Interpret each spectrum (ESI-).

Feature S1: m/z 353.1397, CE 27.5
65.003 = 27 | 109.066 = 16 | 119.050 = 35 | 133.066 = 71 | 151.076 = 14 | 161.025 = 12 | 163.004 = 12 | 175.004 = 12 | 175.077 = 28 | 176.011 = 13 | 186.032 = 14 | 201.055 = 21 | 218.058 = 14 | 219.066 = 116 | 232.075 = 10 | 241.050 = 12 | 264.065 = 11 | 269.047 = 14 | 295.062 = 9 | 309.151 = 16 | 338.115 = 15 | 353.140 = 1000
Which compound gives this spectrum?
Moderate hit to 5,7-dihydroxy-2-(4-methoxyphenyl)-6-(3-methylbut-2-enyl)-2,3-dihydrochromen-4-one, COc1ccc(C2CC(=O)c3c(cc(O)c(CC=C(C)C)c3O)O2)cc1; C21H22O5 as [M-H]-. The formula is firmer than the structure. Belongs to Phenylpropanoids and polyketides > Flavonoids.
Peak assignments: 65.003: C4HO-; 109.066: C7H9O-; 119.050: C8H7O-; 133.066: C9H9O-; 151.076: C9H11O2-; 161.025: C9H5O3- (C12H16O2 lost); 175.077: C11H11O2- (C10H10O3 lost); 186.032: C11H6O3-•; 201.055: C12H9O3- (C9H12O2 lost); 218.058: C12H10O4-•; 219.066: C12H11O4- (C9H10O lost); 241.050: C14H9O4- (C7H12O lost); 295.062: C17H11O5- (C4H10 lost); 309.151: C20H21O3- (CO2 lost); 353.140: precursor

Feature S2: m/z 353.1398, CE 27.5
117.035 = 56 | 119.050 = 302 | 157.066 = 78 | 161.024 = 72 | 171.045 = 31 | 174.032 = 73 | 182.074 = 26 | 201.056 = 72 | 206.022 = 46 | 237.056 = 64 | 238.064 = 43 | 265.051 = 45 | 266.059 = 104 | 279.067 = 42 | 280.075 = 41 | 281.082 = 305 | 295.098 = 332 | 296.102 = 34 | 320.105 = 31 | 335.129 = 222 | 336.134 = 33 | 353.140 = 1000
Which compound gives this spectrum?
Likely formula C21H22O5 ([M-H]-, ion C21H21O5-).
Peak assignments: 117.035: C8H5O-; 119.050: C8H7O-; 157.066: C11H9O- (C10H12O4 lost); 161.024: C9H5O3- (C12H16O2 lost); 171.045: C11H7O2- (C10H14O3 lost); 174.032: C10H6O3-•; 201.056: C12H9O3- (C9H12O2 lost); 206.022: C10H6O5-•; 237.056: C15H9O3- (C6H12O2 lost); 238.064: C15H10O3-•; 265.051: C16H9O4- (C5H12O lost); 266.059: C16H10O4-•; 279.067: C17H11O4- (C4H10O lost); 280.075: C17H12O4-•; 281.082: C17H13O4- (C4H8O lost); 295.098: C18H15O4- (C3H6O lost); 335.129: C21H19O4- (H2O lost); 353.140: precursor

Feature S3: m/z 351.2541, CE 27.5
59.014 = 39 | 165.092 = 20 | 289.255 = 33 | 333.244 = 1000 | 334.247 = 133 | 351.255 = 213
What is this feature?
Likely formula C21H36O4 ([M-H]-, ion C21H35O4-).
Peak assignments: 333.244: C21H33O3- (H2O lost); 351.255: precursor

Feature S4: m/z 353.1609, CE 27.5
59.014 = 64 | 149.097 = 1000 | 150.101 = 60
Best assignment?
Ion formula C18H25O7-; adduct and structure open.
Peak assignments: 59.014: C2H3O2-; 149.097: C10H13O-

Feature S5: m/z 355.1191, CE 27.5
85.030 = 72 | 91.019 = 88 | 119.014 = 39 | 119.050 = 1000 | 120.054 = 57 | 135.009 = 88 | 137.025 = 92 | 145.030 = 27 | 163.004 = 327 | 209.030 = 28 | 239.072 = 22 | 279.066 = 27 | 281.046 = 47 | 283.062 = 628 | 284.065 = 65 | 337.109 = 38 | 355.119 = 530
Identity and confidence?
Ion formula C20H19O6-; adduct and structure open.
Peak assignments: 85.030: C4H5O2-; 119.050: C8H7O-; 137.025: C7H5O3-; 281.046: C16H9O5- (C4H10O lost); 283.062: C16H11O5- (C4H8O lost); 355.119: precursor

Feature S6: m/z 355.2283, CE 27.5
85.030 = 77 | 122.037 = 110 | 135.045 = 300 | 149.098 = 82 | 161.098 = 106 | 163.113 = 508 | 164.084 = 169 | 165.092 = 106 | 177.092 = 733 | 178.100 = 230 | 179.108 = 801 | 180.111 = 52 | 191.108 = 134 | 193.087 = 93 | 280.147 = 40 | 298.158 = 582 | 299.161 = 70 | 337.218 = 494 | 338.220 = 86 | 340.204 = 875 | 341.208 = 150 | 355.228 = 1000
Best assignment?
Likely formula C23H32O3 ([M-H]-, ion C23H31O3-).
Peak assignments: 85.030: C4H5O2-; 122.037: C7H6O2-•; 135.045: C8H7O2-; 149.098: C10H13O-; 161.098: C11H13O- (C12H18O2 lost); 163.113: C11H15O- (C12H16O2 lost); 164.084: C10H12O2-•; 165.092: C10H13O2- (C13H18O lost); 177.092: C11H13O2- (C12H18O lost); 178.100: C11H14O2-•; 179.108: C11H15O2- (C12H16O lost); 191.108: C12H15O2- (C11H16O lost); 193.087: C11H13O3- (C12H18 lost); 298.158: C19H22O3-•; 337.218: C23H29O2- (H2O lost); 340.204: C22H28O3-•; 355.228: precursor

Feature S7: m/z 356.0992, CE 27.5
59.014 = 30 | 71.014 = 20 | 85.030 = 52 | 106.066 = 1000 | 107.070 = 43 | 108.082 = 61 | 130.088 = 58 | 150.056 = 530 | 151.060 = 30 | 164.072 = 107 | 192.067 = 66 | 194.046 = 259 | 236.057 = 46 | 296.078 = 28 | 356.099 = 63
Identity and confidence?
Likely formula C15H19NO9 ([M-H]-, ion C15H18NO9-). Likely class: Pyridines and derivatives.
Peak assignments: 85.030: C4H5O2-; 106.066: C7H8N-; 108.082: C7H10N-; 130.088: C6H12NO2-; 150.056: C8H8NO2-; 164.072: C9H10NO2- (C6H8O7 lost); 192.067: C10H10NO3- (C5H8O6 lost); 194.046: C9H8NO4- (C6H10O5 lost); 236.057: C11H10NO5- (C4H8O4 lost); 356.099: precursor

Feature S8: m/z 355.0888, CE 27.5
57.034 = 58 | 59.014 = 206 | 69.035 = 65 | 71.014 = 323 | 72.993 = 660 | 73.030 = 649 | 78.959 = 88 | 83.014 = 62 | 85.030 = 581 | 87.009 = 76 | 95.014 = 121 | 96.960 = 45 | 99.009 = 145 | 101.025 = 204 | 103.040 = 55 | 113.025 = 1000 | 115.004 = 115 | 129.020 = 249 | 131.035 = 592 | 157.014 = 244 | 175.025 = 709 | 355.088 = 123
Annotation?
Likely formula C12H20O12 ([M-H]-, ion C12H19O12-).
Peak assignments: 57.034: C3H5O-; 59.014: C2H3O2-; 69.035: C4H5O-; 71.014: C3H3O2-; 72.993: C2HO3-; 73.030: C3H5O2-; 83.014: C4H3O2-; 85.030: C4H5O2-; 87.009: C3H3O3-; 95.014: C5H3O2-; 99.009: C4H3O3-; 101.025: C4H5O3-; 103.040: C4H7O3-; 113.025: C5H5O3-; 115.004: C4H3O4-; 129.020: C5H5O4-; 131.035: C5H7O4-; 157.014: C6H5O5- (C6H14O7 lost); 175.025: C6H7O6- (C6H12O6 lost); 355.088: precursor

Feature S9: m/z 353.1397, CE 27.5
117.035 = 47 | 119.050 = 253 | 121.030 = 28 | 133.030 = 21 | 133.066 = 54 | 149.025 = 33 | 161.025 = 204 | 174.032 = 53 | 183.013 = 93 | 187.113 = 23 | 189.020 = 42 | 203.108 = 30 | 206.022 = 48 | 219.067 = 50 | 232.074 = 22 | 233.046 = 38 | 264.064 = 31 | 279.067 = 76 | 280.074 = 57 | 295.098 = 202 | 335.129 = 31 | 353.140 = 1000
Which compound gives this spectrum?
Likely formula C21H22O5 ([M-H]-, ion C21H21O5-).
Peak assignments: 117.035: C8H5O-; 119.050: C8H7O-; 121.030: C7H5O2-; 133.030: C8H5O2-; 133.066: C9H9O-; 149.025: C8H5O3-; 161.025: C9H5O3- (C12H16O2 lost); 174.032: C10H6O3-•; 187.113: C13H15O- (C8H6O4 lost); 203.108: C13H15O2- (C8H6O3 lost); 206.022: C10H6O5-•; 219.067: C12H11O4- (C9H10O lost); 233.046: C12H9O5- (C9H12 lost); 279.067: C17H11O4- (C4H10O lost); 280.074: C17H12O4-•; 295.098: C18H15O4- (C3H6O lost); 335.129: C21H19O4- (H2O lost); 353.140: precursor

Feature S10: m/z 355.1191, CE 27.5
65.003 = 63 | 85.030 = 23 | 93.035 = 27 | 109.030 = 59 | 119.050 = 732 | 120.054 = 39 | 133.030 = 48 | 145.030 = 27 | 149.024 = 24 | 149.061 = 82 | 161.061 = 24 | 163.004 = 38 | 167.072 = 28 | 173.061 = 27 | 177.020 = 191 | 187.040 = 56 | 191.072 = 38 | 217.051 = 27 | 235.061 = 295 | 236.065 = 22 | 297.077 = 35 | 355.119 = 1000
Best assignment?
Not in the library, but it fragments like 8-Prenylnaringenin (CC(C)=CCc1c(O)cc(O)c2c1OC(c1ccc(O)cc1)CC2=O) offset by +15.9949 = +O. So [M-H]- of C20H20O6. The formula is firmer than the structure.
Peak assignments: 65.003: C4HO-; 93.035: C6H5O-; 109.030: C6H5O2-; 119.050: C8H7O-; 133.030: C8H5O2-; 145.030: C9H5O2-; 149.024: C8H5O3-; 149.061: C9H9O2-; 167.072: C9H11O3- (C11H8O3 lost); 177.020: C9H5O4- (C11H14O2 lost); 187.040: C11H7O3- (C9H12O3 lost); 191.072: C11H11O3- (C9H8O3 lost); 235.061: C12H11O5- (C8H8O lost); 355.119: precursor

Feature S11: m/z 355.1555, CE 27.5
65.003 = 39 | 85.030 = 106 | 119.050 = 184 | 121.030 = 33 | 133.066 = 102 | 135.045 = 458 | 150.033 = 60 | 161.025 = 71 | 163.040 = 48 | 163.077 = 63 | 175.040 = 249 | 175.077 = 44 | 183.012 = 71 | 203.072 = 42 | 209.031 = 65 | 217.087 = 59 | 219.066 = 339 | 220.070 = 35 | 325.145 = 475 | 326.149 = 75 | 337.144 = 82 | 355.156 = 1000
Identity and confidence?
Likely formula C21H24O5 ([M-H]-, ion C21H23O5-).
Peak assignments: 65.003: C4HO-; 85.030: C4H5O2-; 119.050: C8H7O-; 121.030: C7H5O2-; 133.066: C9H9O-; 135.045: C8H7O2-; 150.033: C8H6O3-•; 161.025: C9H5O3- (C12H18O2 lost); 163.040: C9H7O3- (C12H16O2 lost); 163.077: C10H11O2- (C11H12O3 lost); 175.040: C10H7O3- (C11H16O2 lost); 175.077: C11H11O2- (C10H12O3 lost); 203.072: C12H11O3- (C9H12O2 lost); 217.087: C13H13O3- (C8H10O2 lost); 219.066: C12H11O4- (C9H12O lost); 325.145: C20H21O4- (CH2O lost); 337.144: C21H21O4- (H2O lost); 355.156: precursor

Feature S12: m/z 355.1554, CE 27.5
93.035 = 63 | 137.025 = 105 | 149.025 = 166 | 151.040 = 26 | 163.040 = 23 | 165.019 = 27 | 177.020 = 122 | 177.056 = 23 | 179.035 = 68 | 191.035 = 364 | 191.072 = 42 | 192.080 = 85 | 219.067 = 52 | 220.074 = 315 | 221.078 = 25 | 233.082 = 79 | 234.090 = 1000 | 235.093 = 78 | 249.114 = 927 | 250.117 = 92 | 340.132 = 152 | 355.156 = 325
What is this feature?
Likely formula C21H24O5 ([M-H]-, ion C21H23O5-).
Peak assignments: 93.035: C6H5O-; 137.025: C7H5O3-; 149.025: C8H5O3-; 177.020: C9H5O4- (C12H18O lost); 179.035: C9H7O4- (C12H16O lost); 191.035: C10H7O4- (C11H16O lost); 191.072: C11H11O3- (C10H12O2 lost); 219.067: C12H11O4- (C9H12O lost); 220.074: C12H12O4-•; 233.082: C13H13O4- (C8H10O lost); 234.090: C13H14O4-•; 249.114: C14H17O4- (C7H6O lost); 340.132: C20H20O5-•; 355.156: precursor

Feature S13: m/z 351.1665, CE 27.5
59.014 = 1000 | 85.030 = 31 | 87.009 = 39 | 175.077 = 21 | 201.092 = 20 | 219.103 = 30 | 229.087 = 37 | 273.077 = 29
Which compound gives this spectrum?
Ion formula C15H27O9-; adduct and structure open.
Peak assignments: 59.014: C2H3O2-

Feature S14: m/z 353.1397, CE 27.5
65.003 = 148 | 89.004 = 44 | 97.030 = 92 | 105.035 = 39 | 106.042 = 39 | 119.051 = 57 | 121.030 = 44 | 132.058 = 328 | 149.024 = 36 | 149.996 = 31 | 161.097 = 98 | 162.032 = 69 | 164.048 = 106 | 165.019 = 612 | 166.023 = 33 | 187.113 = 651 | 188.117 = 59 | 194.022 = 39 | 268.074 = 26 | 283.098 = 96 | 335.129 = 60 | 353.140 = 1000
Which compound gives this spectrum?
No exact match. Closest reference: 5,7-dihydroxy-2-[4-hydroxy-3-(3-methylbut-2-enyl)phenyl]-2,3-dihydrochromen-4-one, CC(C)=CCc1cc(C2CC(=O)c3c(O)cc(O)cc3O2)ccc1O ([M-H]- 339.1238), shifted by +14.0157 (+CH2). Likely C21H22O5, observed as [M-H]-. Most simply one more CH2 (methylated form or homolog), position undetermined. Treat the relationship as a lead only.
Peak assignments: 65.003: C4HO-; 97.030: C5H5O2-; 119.051: C8H7O-; 121.030: C7H5O2-; 132.058: C9H8O-•; 161.097: C11H13O- (C10H8O4 lost); 164.048: C9H8O3-•; 165.019: C8H5O4- (C13H16O lost); 187.113: C13H15O- (C8H6O4 lost); 283.098: C17H15O4- (C4H6O lost); 353.140: precursor

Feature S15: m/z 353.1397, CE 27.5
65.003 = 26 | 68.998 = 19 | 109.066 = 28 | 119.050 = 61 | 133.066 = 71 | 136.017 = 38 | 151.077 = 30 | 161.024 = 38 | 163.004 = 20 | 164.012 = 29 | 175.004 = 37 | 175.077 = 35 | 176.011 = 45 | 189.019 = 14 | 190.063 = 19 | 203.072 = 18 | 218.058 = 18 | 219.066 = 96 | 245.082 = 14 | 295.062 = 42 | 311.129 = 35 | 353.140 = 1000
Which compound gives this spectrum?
C21H22O5, seen as [M-H]-. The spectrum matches 5,7-dihydroxy-2-(4-methoxyphenyl)-6-(3-methylbut-2-enyl)-2,3-dihydrochromen-4-one, c1cc(OC)ccc1C1CC(=O)c2c(cc(O)c(CC=C(C)C)c2O)O1 (MSI level 2). Compound class: Flavonoids.
Peak assignments: 65.003: C4HO-; 68.998: C3HO2-; 109.066: C7H9O-; 119.050: C8H7O-; 133.066: C9H9O-; 136.017: C7H4O3-•; 151.077: C9H11O2-; 161.024: C9H5O3- (C12H16O2 lost); 175.077: C11H11O2- (C10H10O3 lost); 190.063: C11H10O3-•; 203.072: C12H11O3- (C9H10O2 lost); 219.066: C12H11O4- (C9H10O lost); 245.082: C14H13O4- (C7H8O lost); 295.062: C17H11O5- (C4H10 lost); 311.129: C19H19O4- (C2H2O lost); 353.140: precursor

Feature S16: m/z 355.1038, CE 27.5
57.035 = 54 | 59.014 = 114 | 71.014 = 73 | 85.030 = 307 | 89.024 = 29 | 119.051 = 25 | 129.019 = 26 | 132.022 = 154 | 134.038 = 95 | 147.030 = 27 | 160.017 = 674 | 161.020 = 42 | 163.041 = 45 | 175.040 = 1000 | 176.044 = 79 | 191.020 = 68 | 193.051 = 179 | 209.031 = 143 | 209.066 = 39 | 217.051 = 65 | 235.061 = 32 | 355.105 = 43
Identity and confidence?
Likely formula C16H20O9 ([M-H]-, ion C16H19O9-). Likely class: Cinnamic acids and derivatives.
Peak assignments: 57.035: C3H5O-; 59.014: C2H3O2-; 71.014: C3H3O2-; 85.030: C4H5O2-; 163.041: C9H7O3- (C7H12O6 lost); 175.040: C10H7O3- (C6H12O6 lost); 191.020: C6H7O7- (C10H12O2 lost); 193.051: C10H9O4- (C6H10O5 lost); 209.031: C6H9O8- (C10H10O lost); 217.051: C12H9O4- (C4H10O5 lost); 355.105: precursor
Candidates for C16H20O9 [M-H]-, with the chance of each: 47% COc1cc(C=CC(=O)OC2C(O)OC(CO)C(O)C2O)ccc1O; 4% HY-N2723, COc1cc(C=CC(=O)OCC2OC(O)C(O)C(O)C2O)ccc1O; 4% Feruloyl Hexoside, COc1cc(C=CC(=O)OC2OC(CO)C(O)C(O)C2O)ccc1O; 45% not listed

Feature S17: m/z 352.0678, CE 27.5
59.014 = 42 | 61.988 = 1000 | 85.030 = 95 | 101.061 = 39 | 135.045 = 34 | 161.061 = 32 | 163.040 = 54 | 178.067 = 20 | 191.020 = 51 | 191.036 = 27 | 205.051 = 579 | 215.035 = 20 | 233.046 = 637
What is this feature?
The ion is best explained as C15H14NO9-.
Peak assignments: 59.014: C2H3O2-; 85.030: C4H5O2-; 163.040: C9H7O3- (C6H7NO6 lost); 191.020: C6H7O7- (C9H7NO2 lost); 205.051: C11H9O4- (C4H5NO5 lost); 233.046: C12H9O5- (C3H5NO4 lost)

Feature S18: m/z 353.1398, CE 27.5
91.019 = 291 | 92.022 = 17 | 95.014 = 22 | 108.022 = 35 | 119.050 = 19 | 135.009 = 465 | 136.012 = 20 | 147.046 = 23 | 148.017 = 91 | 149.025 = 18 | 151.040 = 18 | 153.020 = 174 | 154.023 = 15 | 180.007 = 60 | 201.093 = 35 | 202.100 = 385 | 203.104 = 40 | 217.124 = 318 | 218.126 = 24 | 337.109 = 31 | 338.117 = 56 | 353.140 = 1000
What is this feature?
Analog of Homobutein (COc1cc(C=CC(=O)c2ccc(O)cc2O)ccc1O); mass difference +68.0626, +C5H8. Likely C21H22O5, observed as [M-H]-. Treat the relationship as a lead only.
Peak assignments: 95.014: C5H3O2-; 149.025: C8H5O3-; 153.020: C7H5O4-; 202.100: C13H14O2-•; 217.124: C14H17O2- (C7H4O3 lost); 337.109: C20H17O5- (CH4 lost); 338.117: C20H18O5-•; 353.140: precursor

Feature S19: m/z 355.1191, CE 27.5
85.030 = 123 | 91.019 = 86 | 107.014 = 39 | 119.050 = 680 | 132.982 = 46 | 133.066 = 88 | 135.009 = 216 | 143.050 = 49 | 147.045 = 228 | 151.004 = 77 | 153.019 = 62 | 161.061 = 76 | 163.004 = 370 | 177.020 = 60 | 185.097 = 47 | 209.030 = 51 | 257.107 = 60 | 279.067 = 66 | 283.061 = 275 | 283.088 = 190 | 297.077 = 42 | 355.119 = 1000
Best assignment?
Ion formula C20H19O6-; adduct and structure open.
Peak assignments: 85.030: C4H5O2-; 119.050: C8H7O-; 133.066: C9H9O-; 143.050: C10H7O-; 147.045: C9H7O2-; 153.019: C7H5O4-; 161.061: C10H9O2- (C10H10O4 lost); 177.020: C9H5O4- (C11H14O2 lost); 185.097: C13H13O- (C7H6O5 lost); 279.067: C17H11O4- (C3H8O2 lost); 283.061: C16H11O5- (C4H8O lost); 297.077: C17H13O5- (C3H6O lost); 355.119: precursor

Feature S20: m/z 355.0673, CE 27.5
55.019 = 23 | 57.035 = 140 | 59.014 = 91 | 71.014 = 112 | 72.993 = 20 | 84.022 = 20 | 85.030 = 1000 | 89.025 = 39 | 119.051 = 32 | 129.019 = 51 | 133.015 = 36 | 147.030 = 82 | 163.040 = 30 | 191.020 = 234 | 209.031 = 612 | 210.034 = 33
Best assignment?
Level 3: C15H16O10 | [M-H]- | Coumaroyl + C6H9O8 or isomer | O=C(C=Cc1ccc(O)cc1)OC(C(=O)O)C(O)C(O)C(O)C(=O)O. Class: Organic oxygen compounds / Organooxygen compounds.
Peak assignments: 59.014: C2H3O2-; 71.014: C3H3O2-; 85.030: C4H5O2-; 89.025: C3H5O3-; 147.030: C5H7O5-; 163.040: C9H7O3- (C6H8O7 lost); 191.020: C6H7O7- (C9H8O3 lost); 209.031: C6H9O8- (C9H6O2 lost)

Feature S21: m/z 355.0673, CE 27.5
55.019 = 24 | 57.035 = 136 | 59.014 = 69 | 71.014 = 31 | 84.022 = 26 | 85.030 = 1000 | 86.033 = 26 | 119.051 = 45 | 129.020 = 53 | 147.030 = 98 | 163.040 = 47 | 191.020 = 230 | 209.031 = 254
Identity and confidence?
Level 3: C15H16O10 | [M-H]- | Coumaroyl + C6H9O8 or isomer | O=C(C=Cc1ccc(O)cc1)OC(C(=O)O)C(O)C(O)C(O)C(=O)O. Compound class: Organic oxygen compounds > Organooxygen compounds.
Peak assignments: 85.030: C4H5O2-; 119.051: C8H7O-; 129.020: C5H5O4-; 147.030: C5H7O5-; 191.020: C6H7O7- (C9H8O3 lost); 209.031: C6H9O8- (C9H6O2 lost)

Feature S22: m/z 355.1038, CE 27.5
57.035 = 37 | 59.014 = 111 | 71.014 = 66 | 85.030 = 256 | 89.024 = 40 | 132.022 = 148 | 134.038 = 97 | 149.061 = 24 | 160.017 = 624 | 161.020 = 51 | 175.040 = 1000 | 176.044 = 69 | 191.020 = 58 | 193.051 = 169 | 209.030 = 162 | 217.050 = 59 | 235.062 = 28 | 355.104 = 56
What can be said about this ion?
Likely formula C16H20O9 ([M-H]-, ion C16H19O9-). Likely class: Cinnamic acids and derivatives.
Peak assignments: 59.014: C2H3O2-; 71.014: C3H3O2-; 85.030: C4H5O2-; 89.024: C3H5O3-; 175.040: C10H7O3- (C6H12O6 lost); 191.020: C6H7O7- (C10H12O2 lost); 193.051: C10H9O4- (C6H10O5 lost); 209.030: C6H9O8- (C10H10O lost); 217.050: C12H9O4- (C4H10O5 lost); 355.104: precursor
Candidates for C16H20O9 [M-H]-, with the chance of each: 47% COc1cc(C=CC(=O)OC2C(O)OC(CO)C(O)C2O)ccc1O; 4% HY-N2723, COc1cc(C=CC(=O)OCC2OC(O)C(O)C(O)C2O)ccc1O; 4% Feruloyl Hexoside, COc1cc(C=CC(=O)OC2OC(CO)C(O)C(O)C2O)ccc1O; 45% not listed

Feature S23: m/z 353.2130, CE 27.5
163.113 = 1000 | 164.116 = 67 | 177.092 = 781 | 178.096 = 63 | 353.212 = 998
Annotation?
Likely formula C23H30O3 ([M-H]-, ion C23H29O3-). Likely class: Benzene and substituted derivatives.
Peak assignments: 163.113: C11H15O- (C12H14O2 lost); 177.092: C11H13O2- (C12H16O lost); 353.212: precursor
Candidates for C23H30O3 [M-H]-, with the chance of each: 10% Cc1cc(Cc2cc(C)cc(C(C)(C)C=O)c2O)c(O)c(C(C)(C)C)c1 (in silico); 9% Cc1cc(C(C)(C)C)cc(Cc2cc(C(C)(C)C)cc(C=O)c2O)c1O; 4% Cc1cc(Cc2cc(C=O)cc(C(C)(C)C)c2O)c(O)c(C(C)(C)C)c1 (in silico); 3% bis(3-tert-butyl-2-hydroxy-5-methylphenyl)methanone, Cc1cc(C(=O)c2cc(C)cc(C(C)(C)C)c2O)c(O)c(C(C)(C)C)c1; 74% not listed

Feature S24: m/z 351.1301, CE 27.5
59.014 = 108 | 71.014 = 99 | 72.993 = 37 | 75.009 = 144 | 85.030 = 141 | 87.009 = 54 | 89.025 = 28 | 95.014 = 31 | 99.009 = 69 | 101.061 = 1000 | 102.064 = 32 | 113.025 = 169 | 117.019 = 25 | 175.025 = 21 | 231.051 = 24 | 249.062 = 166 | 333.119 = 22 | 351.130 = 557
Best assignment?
Likely formula C14H24O10 ([M-H]-, ion C14H23O10-).
Peak assignments: 59.014: C2H3O2-; 71.014: C3H3O2-; 75.009: C2H3O3-; 85.030: C4H5O2-; 87.009: C3H3O3-; 99.009: C4H3O3-; 101.061: C5H9O2-; 113.025: C5H5O3-; 249.062: C9H13O8- (C5H10O2 lost); 351.130: precursor

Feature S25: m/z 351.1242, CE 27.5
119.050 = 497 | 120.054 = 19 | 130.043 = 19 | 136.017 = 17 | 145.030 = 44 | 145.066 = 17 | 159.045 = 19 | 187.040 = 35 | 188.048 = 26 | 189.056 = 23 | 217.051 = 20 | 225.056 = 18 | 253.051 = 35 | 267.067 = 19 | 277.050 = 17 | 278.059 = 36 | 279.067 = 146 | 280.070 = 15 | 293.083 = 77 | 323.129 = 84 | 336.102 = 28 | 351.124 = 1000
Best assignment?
Ion formula C21H19O5-; adduct and structure open.
Peak assignments: 119.050: C8H7O-; 145.030: C9H5O2-; 187.040: C11H7O3- (C10H12O2 lost); 189.056: C11H9O3- (C10H10O2 lost); 217.051: C12H9O4- (C9H10O lost); 253.051: C15H9O4- (C6H10O lost); 279.067: C17H11O4- (C4H8O lost); 293.083: C18H13O4- (C3H6O lost); 323.129: C20H19O4- (CO lost); 351.124: precursor

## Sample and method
Organism listed for the study: Rhynchosia volubilis
Instrument: Q Exactive
Data set: Reference metabolome of Rhynchosia volubilis, several tissues, redundant spectra removed
